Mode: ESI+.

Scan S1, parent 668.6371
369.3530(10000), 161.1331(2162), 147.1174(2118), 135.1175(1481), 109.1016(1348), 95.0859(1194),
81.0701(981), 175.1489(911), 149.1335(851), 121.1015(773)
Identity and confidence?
Fragment formulas: 369.3530 C27H45+, 161.1331 C12H17+, 147.1174 C11H15+. [M+NH4]+ of CE 18:1, C45H78O2 (rule-based lipid annotation). The chain is known only by its carbons and double bonds. Retention 11.0 min.

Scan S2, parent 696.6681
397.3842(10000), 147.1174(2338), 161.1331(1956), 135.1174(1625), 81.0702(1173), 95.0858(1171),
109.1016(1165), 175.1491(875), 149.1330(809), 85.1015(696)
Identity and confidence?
Fragment formulas: 397.3842 C29H49+, 161.1331 C12H17+, 147.1174 C11H15+, 135.1174 C10H15+, 95.0858 C7H11+, 81.0702 C6H9+. [M+NH4]+ of C47H82O2: SE 29:1/18:1, CCCCCCCCC=CCCCCCCCC(=O)OC1CCC2(C)C(=CCC3C2CCC2(C)C(C(C)CCC(CC)C(C)C)CCC32)C1, or an isomer much like it. Class: Steroids and steroid derivatives. Retention 11.3 min.
Chance of each structure for C47H82O2 [M+NH4]+: SE 29:1/18:1, CCCCCCCCC=CCCCCCCCC(=O)OC1CCC2(C)C(=CCC3C2CCC2(C)C(C(C)CCC(CC)C(C)C)CCC32)C1, p=22% | CCCCCCCCCC=CCCCCCCCC(=O)OC1CCC2(C)C(=CCC3C2CCC2(C)C(C(C)CCC(C)C(C)C)CCC32)C1, p=7% | CCCCCC=CCC=CCCCCCCCC(=O)OC1CCCC2CCC3C4CCC(C(C)CCC(CC)C(C)C)C4(C)CCC3C21C, p=4% | something else, p=67%

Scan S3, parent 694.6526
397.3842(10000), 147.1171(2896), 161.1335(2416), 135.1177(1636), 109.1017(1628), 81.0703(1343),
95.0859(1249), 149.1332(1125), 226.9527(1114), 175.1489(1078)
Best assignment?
Fragment formulas: 397.3842 C29H49+, 161.1335 C12H17+, 147.1171 C11H15+, 135.1177 C10H15+. C47H84NO2+; most likely C47H80O2 as [M+NH4]+. No structure assigned. Class: Steroids and steroid derivatives. Retention 10.9 min.
Chance of each structure for C47H80O2 [M+NH4]+: CCCCCCCCC=CCC=CCCCCC(=O)OC1CCC2(C)C(=CCC3C2CCC2(C)C(C(C)CCC(CC)C(C)C)CCC32)C1 (in silico), p=9% | CCCCCCCCCC=CC=CCCCCCC(=O)OC1CCC2(C)C(=CCC3C2CCC2(C)C(C(C)CCC(C)C(C)C)CCC32)C1, p=4% | something else, p=87%

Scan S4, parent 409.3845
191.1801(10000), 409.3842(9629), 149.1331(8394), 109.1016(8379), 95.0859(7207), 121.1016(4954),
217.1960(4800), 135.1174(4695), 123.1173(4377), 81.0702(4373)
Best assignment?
Fragment formulas: 191.1801 C14H23+, 149.1331 C11H17+. Ion formula C30H49+; adduct and structure open. Retention 10.9 min.

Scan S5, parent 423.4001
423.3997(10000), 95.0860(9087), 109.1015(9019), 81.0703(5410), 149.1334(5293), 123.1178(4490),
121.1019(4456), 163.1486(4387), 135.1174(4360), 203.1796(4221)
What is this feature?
Fragment formulas: 149.1334 C11H17+, 109.1015 C8H13+, 95.0860 C7H11+, 81.0703 C6H9+. Ion formula C31H51+; adduct and structure open. Retention 11.2 min.

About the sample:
Organism or sample type: Homo sapiens
Instrument: Thermo Q Exactive Plus Orbitrap
Study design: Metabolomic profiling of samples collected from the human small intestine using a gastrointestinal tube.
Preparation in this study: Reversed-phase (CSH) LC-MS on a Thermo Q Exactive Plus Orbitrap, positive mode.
Title: ST001794 GI tube dataset CSHpos
